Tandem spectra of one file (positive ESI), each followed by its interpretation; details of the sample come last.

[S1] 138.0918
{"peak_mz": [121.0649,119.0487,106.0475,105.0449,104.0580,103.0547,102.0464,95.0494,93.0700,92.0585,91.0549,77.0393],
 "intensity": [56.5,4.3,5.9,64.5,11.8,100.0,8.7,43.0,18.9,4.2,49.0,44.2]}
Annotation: Composition C8H12NO+; not identified further. It comes off at 0.7 min.
Fragment ions: 121.0649 = C8H9O+ (NH3 lost); 103.0547 = C8H7+ (H2O + NH3 lost); 95.0494 = C6H7O+ (C2H5N lost); 93.0700 = C7H9+ (CH3NO lost); 91.0549 = C7H7+ (CH5NO lost); 77.0393 = C6H5+ (C2H7NO lost)

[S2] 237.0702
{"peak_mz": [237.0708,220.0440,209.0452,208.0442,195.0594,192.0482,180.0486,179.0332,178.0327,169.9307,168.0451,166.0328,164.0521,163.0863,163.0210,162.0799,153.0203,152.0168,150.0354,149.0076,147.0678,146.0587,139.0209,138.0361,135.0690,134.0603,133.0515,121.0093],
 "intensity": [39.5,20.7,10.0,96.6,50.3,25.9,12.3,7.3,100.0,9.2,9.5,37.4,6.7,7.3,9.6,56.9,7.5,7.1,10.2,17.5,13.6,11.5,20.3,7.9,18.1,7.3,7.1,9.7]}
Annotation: C11H13N2O2S+; most likely C11H12N2O2S as [M+H]+. No structure assigned. It comes off at 0.9 min.
Fragment ions: 237.0708 = C11H13N2O2S+ (precursor); 195.0594 = C9H11N2OS+ (C2H2O lost); 192.0482 = C10H10NOS+ (CH3NO lost); 180.0486 = C9H10NOS+ (C2H3NO lost); 178.0327 = C9H8NOS+ (C2H5NO lost); 168.0451 = C11H6NO+ (H7NOS lost); 166.0328 = C8H8NOS+ (C3H5NO lost); 164.0521 = C9H10NS+ (C2H3NO2 lost); 163.0863 = C9H11N2O+ (C2H2OS lost); 163.0210 = C9H7OS+ (C2H6N2O lost); 162.0799 = C9H10N2O+•; 152.0168 = C7H6NOS+ (C4H7NO lost); 147.0678 = C9H9NO+•; 139.0209 = C7H7OS+ (C4H6N2O lost); 135.0690 = C8H9NO+•; 134.0603 = C8H8NO+ (C3H5NOS lost)

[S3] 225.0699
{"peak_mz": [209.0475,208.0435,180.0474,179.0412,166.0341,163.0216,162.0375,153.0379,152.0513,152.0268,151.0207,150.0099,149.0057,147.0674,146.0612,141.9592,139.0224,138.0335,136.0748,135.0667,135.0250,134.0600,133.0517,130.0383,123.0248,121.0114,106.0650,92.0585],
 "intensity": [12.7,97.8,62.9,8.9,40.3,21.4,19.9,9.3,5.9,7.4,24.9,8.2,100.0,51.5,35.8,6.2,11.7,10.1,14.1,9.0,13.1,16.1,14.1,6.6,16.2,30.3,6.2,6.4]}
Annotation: C10H13N2O2S+; most likely C10H12N2O2S as [M+H]+. No structure assigned. It comes off at 1.5 min.
Candidates for C10H12N2O2S [M+H]+, with the chance of each: NCCc1cc(O)c2c(c1)SCC(=O)N2 (in silico), p=6%; NCCc1cc(O)c2c(c1)SC(=O)CN2 (in silico), p=4%; NCCc1ccc(O)c2c1SC(C=O)N2, p=3%; NCCc1ccc(O)c2c1SCC(=O)N2 (in silico), p=3%; none of these, p=84%
Fragment ions: 208.0435 = C10H10NO2S+ (NH3 lost); 180.0474 = C9H10NOS+ (CH3NO lost); 163.0216 = C9H7OS+ (CH6N2O lost); 162.0375 = C9H8NS+ (CH5NO2 lost); 153.0379 = C8H9OS+ (C2H4N2O lost); 151.0207 = C8H7OS+ (C2H6N2O lost); 149.0057 = C8H5OS+ (C2H8N2O lost); 147.0674 = C9H9NO+•; 146.0612 = C9H8NO+ (CH5NOS lost); 139.0224 = C7H7OS+ (C3H6N2O lost); 134.0600 = C8H8NO+ (C2H5NOS lost); 133.0517 = C8H7NO+•; 121.0114 = C7H5S+ (C3H8N2O2 lost); 106.0650 = C7H8N+ (C3H5NO2S lost)

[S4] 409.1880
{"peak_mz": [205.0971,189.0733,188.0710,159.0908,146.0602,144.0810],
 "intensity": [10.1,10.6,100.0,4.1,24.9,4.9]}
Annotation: Composition C22H25N4O4+; not identified further. It comes off at 1.8 min.
Candidates for C11H12N2O2 [2M+H]+, with the chance of each: Tryptophan, NC(Cc1c[nH]c2ccccc12)C(=O)O, p=30%; none of these, p=70%
Fragment ions: 205.0971 = C11H13N2O2+; 188.0710 = C11H10NO2+; 146.0602 = C9H8NO+; 144.0810 = C10H10N+

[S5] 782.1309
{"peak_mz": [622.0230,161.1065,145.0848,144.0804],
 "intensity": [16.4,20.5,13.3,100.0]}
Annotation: Not annotated. It comes off at 2.0 min.

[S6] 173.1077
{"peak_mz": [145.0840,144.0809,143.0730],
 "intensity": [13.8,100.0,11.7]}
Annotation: Composition C11H13N2+; not identified further. It comes off at 3.0 min.
Fragment ions: 144.0809 = C10H10N+ (CH3N lost); 143.0730 = C10H9N+•

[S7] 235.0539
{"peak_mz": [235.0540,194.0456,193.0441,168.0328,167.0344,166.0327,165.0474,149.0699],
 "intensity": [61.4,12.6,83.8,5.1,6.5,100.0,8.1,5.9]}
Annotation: Composition C11H11N2O2S+; not identified further. It comes off at 3.1 min.
Fragment ions: 235.0540 = C11H11N2O2S+ (precursor); 193.0441 = C9H9N2OS+ (C2H2O lost); 166.0327 = C8H8NOS+ (C3H3NO lost); 165.0474 = C8H9N2S+ (C3H2O2 lost)

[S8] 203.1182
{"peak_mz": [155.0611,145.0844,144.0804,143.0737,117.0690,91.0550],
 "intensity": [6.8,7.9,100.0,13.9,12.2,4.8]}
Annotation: Neutral formula C12H14N2O ([M+H]+); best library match N-Acetyltryptamine, SMILES c1cccc2c(CCNC(C)=O)c[nH]c12. It comes off at 4.2 min.
Fragment ions: 155.0611 = C10H7N2+ (C2H8O lost); 144.0804 = C10H10N+ (*CCc1c[nH]c2ccccc12); 143.0737 = C10H9N+•; 117.0690 = C9H9+ (C3H6N2O lost); 91.0550 = C7H7+ (C5H8N2O lost)

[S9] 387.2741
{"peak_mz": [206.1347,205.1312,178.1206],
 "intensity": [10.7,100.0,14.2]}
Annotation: Composition C20H36N4NaO2+; not identified further. It comes off at 4.4 min.
Fragment ions: 205.1312 = C10H18N2NaO+ (C10H18N2O lost); 178.1206 = C9H17NNaO+

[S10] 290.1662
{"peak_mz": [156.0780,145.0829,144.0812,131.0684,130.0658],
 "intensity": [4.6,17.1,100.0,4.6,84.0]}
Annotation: C19H20N3+; most likely C19H19N3 as [M+H]+. No structure assigned. It comes off at 4.5 min.
Fragment ions: 144.0812 = C10H10N+ (C9H10N2 lost); 130.0658 = C9H8N+ (C10H12N2 lost)

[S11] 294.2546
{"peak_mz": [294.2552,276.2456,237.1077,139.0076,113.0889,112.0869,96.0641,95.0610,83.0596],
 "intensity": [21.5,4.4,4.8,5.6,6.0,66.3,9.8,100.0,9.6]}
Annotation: C17H32N3O+; most likely C17H31N3O as [M+H]+. No structure assigned. It comes off at 5.5 min.
Fragment ions: 294.2552 = C17H32N3O+ (precursor); 112.0869 = C5H10N3+ (C12H22O lost); 95.0610 = C5H7N2+ (C12H25NO lost); 83.0596 = C4H7N2+

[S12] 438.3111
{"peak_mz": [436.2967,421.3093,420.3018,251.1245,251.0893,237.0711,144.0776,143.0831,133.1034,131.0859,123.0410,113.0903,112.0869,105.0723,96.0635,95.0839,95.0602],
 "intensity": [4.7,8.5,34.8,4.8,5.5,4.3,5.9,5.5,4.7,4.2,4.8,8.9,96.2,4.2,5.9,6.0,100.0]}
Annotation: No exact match. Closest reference: *NCCc1ncc[nH]1 with * = one 20:5 acyl chain ([M+H]+ 396.3009), shifted by +42.0106 (+C2H2O). Formula C27H39N3O2, [M+H]+. Treat the relationship as a lead only. It comes off at 5.7 min.
Fragment ions: 420.3018 = C27H38N3O+ (H2O lost); 131.0859 = C10H11+; 112.0869 = C5H10N3+; 95.0602 = C5H7N2+

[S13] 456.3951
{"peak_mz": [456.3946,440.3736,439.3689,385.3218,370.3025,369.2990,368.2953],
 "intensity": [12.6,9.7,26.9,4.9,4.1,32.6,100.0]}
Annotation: C29H49N3O, seen as [M+H]+: FA 22:6 amide of spermidine. It comes off at 5.7 min.
Fragment ions: 456.3946 = C29H50N3O+ (precursor); 439.3689 = C29H47N2O+ (NH3 lost); 385.3218 = C25H41N2O+ (C4H9N lost); 368.2953 = C25H38NO+ (C4H12N2 lost)

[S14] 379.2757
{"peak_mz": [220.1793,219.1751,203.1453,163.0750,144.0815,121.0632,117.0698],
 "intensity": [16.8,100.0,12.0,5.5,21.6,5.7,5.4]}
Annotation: C25H35N2O+; most likely C25H34N2O as [M+H]+. No structure assigned. It comes off at 5.9 min.
Candidates for C25H34N2O [M+H]+, with the chance of each: CC(C)(C)c1cc(CNCCc2c[nH]c3ccccc23)cc(C(C)(C)C)c1O (in silico), p=21%; none of these, p=79%
Fragment ions: 219.1751 = C15H23O+ (C10H12N2 lost); 144.0815 = C10H10N+; 117.0698 = C9H9+

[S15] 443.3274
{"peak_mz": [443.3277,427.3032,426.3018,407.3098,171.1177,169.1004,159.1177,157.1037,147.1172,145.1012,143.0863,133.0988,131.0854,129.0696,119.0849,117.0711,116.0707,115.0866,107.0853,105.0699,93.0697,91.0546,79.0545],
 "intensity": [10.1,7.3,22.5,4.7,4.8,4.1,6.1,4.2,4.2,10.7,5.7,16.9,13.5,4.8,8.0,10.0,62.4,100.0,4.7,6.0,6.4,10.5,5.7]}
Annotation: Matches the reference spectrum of FA 22:6 amide of ornithine: C27H42N2O3, ion [M+H]+. It comes off at 6.3 min.
Fragment ions: 443.3277 = C27H43N2O3+ (precursor); 426.3018 = C27H40NO3+ (NH3 lost); 171.1177 = C13H15+; 159.1177 = C12H15+; 147.1172 = C11H15+; 145.1012 = C11H13+; 143.0863 = C11H11+; 131.0854 = C10H11+; 129.0696 = C10H9+; 119.0849 = C9H11+; 116.0707 = C5H10NO2+; 115.0866 = C5H11N2O+; 107.0853 = C8H11+; 105.0699 = C8H9+; 93.0697 = C7H9+; 91.0546 = C7H7+; 79.0545 = C6H7+

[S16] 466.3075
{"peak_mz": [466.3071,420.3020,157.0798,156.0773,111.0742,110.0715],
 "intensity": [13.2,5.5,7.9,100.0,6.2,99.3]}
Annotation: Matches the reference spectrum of *NC(Cc1ncc[nH]1)C(=O)O with * = one 22:6 acyl chain: C28H39N3O3, ion [M+H]+. Double-bond position and branching are not determined. It comes off at 6.4 min.
Fragment ions: 466.3071 = C28H40N3O3+ (precursor); 420.3020 = C27H38N3O+ (CH2O2 lost); 156.0773 = C6H10N3O2+; 110.0715 = C5H8N3+

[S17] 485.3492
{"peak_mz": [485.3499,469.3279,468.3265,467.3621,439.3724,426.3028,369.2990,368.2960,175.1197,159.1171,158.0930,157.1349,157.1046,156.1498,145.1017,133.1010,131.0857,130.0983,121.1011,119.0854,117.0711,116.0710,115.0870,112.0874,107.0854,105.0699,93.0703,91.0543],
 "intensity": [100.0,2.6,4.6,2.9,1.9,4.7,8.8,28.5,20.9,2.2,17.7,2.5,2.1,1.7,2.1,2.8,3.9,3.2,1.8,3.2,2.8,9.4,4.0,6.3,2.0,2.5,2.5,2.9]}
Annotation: FA 22:6 amide of arginine, C28H44N4O3, [M+H]+ (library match). It comes off at 6.4 min.
Fragment ions: 485.3499 = C28H45N4O3+ (precursor); 426.3028 = C27H40NO3+ (CH5N3 lost); 368.2960 = C25H38NO+ (C3H7N3O2 lost); 175.1197 = C6H15N4O2+; 159.1171 = C12H15+; 158.0930 = C6H12N3O2+; 145.1017 = C11H13+; 133.1010 = C10H13+; 131.0857 = C10H11+; 130.0983 = C5H12N3O+; 121.1011 = C9H13+; 119.0854 = C9H11+; 116.0710 = C5H10NO2+; 115.0870 = C5H11N2O+; 112.0874 = C5H10N3+; 107.0854 = C8H11+; 105.0699 = C8H9+; 93.0703 = C7H9+; 91.0543 = C7H7+

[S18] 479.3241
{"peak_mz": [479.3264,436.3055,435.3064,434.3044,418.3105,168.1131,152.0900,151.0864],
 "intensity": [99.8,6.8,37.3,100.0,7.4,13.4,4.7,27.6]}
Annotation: C28H44N2NaO3+; most likely C28H44N2O3 as [M+Na]+. No structure assigned. This ion alone may not settle the call. It comes off at 6.6 min.
Fragment ions: 479.3264 = C28H44N2NaO3+ (precursor); 434.3044 = C27H41NNaO2+ (CH3NO lost); 418.3105 = C27H41NNaO+ (CH3NO2 lost); 151.0864 = C8H11N2O+

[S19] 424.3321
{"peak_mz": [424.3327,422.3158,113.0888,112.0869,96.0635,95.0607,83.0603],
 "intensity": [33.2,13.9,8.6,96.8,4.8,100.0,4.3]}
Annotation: C27H42N3O+; most likely C27H41N3O as [M+H]+. No structure assigned. It comes off at 6.6 min.
Fragment ions: 424.3327 = C27H42N3O+ (precursor); 112.0869 = C5H10N3+; 95.0607 = C5H7N2+; 83.0603 = C4H7N2+

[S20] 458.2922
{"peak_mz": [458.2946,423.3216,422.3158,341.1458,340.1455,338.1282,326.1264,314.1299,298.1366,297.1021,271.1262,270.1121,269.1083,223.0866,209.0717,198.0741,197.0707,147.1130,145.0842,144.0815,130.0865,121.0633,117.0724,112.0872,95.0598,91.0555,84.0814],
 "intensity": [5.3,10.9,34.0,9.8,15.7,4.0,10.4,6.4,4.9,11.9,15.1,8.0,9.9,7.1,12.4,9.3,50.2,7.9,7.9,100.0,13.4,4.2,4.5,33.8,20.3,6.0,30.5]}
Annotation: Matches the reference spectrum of FA 22:6 amide of glutamic acid: C27H39NO5, ion [M+H]+. It comes off at 6.7 min.
Fragment ions: 458.2946 = C27H40NO5+ (precursor); 270.1121 = C16H16NO3+ (C11H24O2 lost); 144.0815 = C10H10N+; 130.0865 = C6H12NO2+; 84.0814 = C5H10N+

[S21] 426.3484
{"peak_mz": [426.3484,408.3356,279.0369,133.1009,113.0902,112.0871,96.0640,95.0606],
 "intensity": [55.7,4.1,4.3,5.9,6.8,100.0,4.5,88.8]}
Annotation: C27H44N3O+; most likely C27H43N3O as [M+H]+. No structure assigned. Class: Fatty Acyls. It comes off at 6.9 min.
Fragment ions: 426.3484 = C27H44N3O+ (precursor); 133.1009 = C10H13+; 112.0871 = C5H10N3+; 95.0606 = C5H7N2+

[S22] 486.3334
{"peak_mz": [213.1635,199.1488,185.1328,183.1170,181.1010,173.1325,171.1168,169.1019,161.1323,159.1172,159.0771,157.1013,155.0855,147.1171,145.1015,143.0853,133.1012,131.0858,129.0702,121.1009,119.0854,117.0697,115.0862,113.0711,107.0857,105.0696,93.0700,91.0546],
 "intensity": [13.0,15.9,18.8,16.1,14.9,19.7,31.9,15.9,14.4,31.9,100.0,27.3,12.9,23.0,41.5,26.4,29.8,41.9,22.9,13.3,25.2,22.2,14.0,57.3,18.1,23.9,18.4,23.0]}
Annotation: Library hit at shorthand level: FA 22:6 amide of citrulline | C28H43N3O4 | [M+H]+. It comes off at 7.2 min.
Fragment ions: 213.1635 = C16H21+; 199.1488 = C15H19+; 185.1328 = C14H17+; 183.1170 = C14H15+; 181.1010 = C14H13+; 173.1325 = C13H17+; 171.1168 = C13H15+; 169.1019 = C13H13+; 161.1323 = C12H17+; 159.1172 = C12H15+; 159.0771 = C6H11N2O3+; 157.1013 = C12H13+; 155.0855 = C12H11+; 147.1171 = C11H15+; 145.1015 = C11H13+; 143.0853 = C11H11+; 133.1012 = C10H13+; 131.0858 = C10H11+; 129.0702 = C10H9+; 121.1009 = C9H13+; 119.0854 = C9H11+; 117.0697 = C9H9+; 115.0862 = C5H11N2O+; 113.0711 = C5H9N2O+; 107.0857 = C8H11+; 105.0696 = C8H9+; 93.0700 = C7H9+; 91.0546 = C7H7+

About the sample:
Acquired on: maXis
Method: LC-MS/MS positive mode, maXis Q-ToF
Run type: standard
Material: synthetic N-acyl amide mixture from C22:6 fatty acid
Study: Synthetic mixtures of acyl amides
